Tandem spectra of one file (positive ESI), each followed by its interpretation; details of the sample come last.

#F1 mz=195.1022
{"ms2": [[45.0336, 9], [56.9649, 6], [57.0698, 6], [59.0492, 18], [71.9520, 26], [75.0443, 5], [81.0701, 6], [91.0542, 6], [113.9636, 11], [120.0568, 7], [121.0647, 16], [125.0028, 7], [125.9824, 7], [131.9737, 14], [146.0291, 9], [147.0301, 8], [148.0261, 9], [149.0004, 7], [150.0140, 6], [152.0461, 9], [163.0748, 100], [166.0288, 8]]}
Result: Ion C11H15O3+, likely [M+H]+ of C11H14O3; structure open. RT = 8.9 min.
Fragment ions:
  45.0336 C2H5O+ (C9H10O2 lost)
  57.0698 C4H9+ (C7H6O3 lost)
  59.0492 C3H7O+ (C8H8O2 lost)
  75.0443 C3H7O2+ (C8H8O lost)
  81.0701 C6H9+ (C5H6O3 lost)
  91.0542 C7H7+ (C4H8O3 lost)
  121.0647 C8H9O+ (C3H6O2 lost)
  163.0748 C10H11O2+ (CH4O lost)

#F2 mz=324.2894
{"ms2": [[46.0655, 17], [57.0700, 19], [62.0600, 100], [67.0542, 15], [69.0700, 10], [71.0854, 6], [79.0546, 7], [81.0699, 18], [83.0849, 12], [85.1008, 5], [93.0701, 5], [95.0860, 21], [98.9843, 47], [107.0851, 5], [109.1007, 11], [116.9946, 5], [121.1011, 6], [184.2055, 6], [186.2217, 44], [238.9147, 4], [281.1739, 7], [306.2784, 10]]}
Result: NAE 18:2, C20H37NO2, [M+H]+; N-acylethanolamine by its class-specific fragments. RT = 9.2 min.
Fragment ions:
  46.0655 C2H8N+
  57.0700 C4H9+
  62.0600 C2H8NO+
  67.0542 C5H7+
  69.0700 C5H9+
  71.0854 C5H11+
  79.0546 C6H7+
  81.0699 C6H9+
  83.0849 C6H11+
  85.1008 C6H13+
  93.0701 C7H9+
  95.0860 C7H11+
  107.0851 C8H11+
  109.1007 C8H13+
  121.1011 C9H13+
  184.2055 C12H26N+ (C8H12O2 lost)
  186.2217 C12H28N+ (C8H10O2 lost)
  306.2784 C20H36NO+ (H2O lost)

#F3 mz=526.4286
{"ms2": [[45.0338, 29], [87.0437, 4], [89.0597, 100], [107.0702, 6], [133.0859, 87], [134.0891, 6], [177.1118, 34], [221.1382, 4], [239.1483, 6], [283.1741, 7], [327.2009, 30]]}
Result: Ion C27H60NO8+, likely [M+NH4]+ of C27H56O8; structure open. Class: Organooxygen compounds. RT = 9.4 min.
Fragment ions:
  45.0338 C2H5O+
  87.0437 C4H7O2+
  107.0702 C4H11O3+
  239.1483 C10H23O6+
  283.1741 C12H27O7+
  327.2009 C14H31O8+ (C13H29N lost)
Possible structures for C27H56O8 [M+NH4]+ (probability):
  CCCCCCCCCCCCCOCCOCCOCCOCCOCCOCCOCCO (0.19)
  CCCCCCCCCCCC(C)OCCOCCOCCOCCOCCOCCOCCO (in silico) (0.10)
  something else (0.71)

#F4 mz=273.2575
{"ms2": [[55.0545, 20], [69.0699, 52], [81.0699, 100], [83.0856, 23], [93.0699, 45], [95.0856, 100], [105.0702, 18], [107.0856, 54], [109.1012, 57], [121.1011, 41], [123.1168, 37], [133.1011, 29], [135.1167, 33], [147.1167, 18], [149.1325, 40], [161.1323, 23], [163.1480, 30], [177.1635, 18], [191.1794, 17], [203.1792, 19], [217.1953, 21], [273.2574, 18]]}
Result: Composition C20H33+; not identified further. RT = 9.6 min.
Fragment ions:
  55.0545 C4H7+
  69.0699 C5H9+
  81.0699 C6H9+ (C14H24 lost)
  83.0856 C6H11+ (C14H22 lost)
  93.0699 C7H9+ (C13H24 lost)
  95.0856 C7H11+ (C13H22 lost)
  105.0702 C8H9+ (C12H24 lost)
  107.0856 C8H11+ (C12H22 lost)
  109.1012 C8H13+ (C12H20 lost)
  121.1011 C9H13+ (C11H20 lost)
  123.1168 C9H15+ (C11H18 lost)
  133.1011 C10H13+ (C10H20 lost)
  135.1167 C10H15+ (C10H18 lost)
  147.1167 C11H15+ (C9H18 lost)
  149.1325 C11H17+ (C9H16 lost)
  161.1323 C12H17+ (C8H16 lost)
  163.1480 C12H19+ (C8H14 lost)
  177.1635 C13H21+ (C7H12 lost)
  191.1794 C14H23+ (C6H10 lost)
  203.1792 C15H23+ (C5H10 lost)
  217.1953 C16H25+ (C4H8 lost)
  273.2574 C20H33+ (precursor)

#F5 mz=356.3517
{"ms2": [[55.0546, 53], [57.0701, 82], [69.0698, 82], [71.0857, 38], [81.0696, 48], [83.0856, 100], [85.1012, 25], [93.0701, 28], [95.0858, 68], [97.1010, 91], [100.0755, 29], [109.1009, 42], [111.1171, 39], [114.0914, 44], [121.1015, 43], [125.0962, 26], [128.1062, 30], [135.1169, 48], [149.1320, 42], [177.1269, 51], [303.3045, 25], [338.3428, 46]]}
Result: Ion C22H46NO2+, likely [M+H]+ of C22H45NO2; structure open. Class: Fatty Acyls. RT = 9.7 min.
Fragment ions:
  55.0546 C4H7+
  57.0701 C4H9+
  69.0698 C5H9+
  71.0857 C5H11+
  81.0696 C6H9+
  83.0856 C6H11+
  85.1012 C6H13+
  93.0701 C7H9+
  95.0858 C7H11+
  97.1010 C7H13+
  100.0755 C5H10NO+
  109.1009 C8H13+
  111.1171 C8H15+
  114.0914 C6H12NO+
  121.1015 C9H13+
  125.0962 C8H13O+
  128.1062 C7H14NO+
  135.1169 C10H15+
  149.1320 C11H17+
  303.3045 C22H39+ (2 H2O + NH3 lost)
  338.3428 C22H44NO+ (H2O lost)

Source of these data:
Sample origin: Taonia atomaria
Acquired on: LCMS-qTOF
Preparation in this study: Algal surface extracted for 5 s in methanol; analysed by LC-qTOF mass spectrometry.
Sample: extract: methanol, 5 s surface dip; material: algal surface extract
Dataset: Taonia atomaria EMPREINTES project
Keywords: Seaweed Surface Metabolomics
Accession: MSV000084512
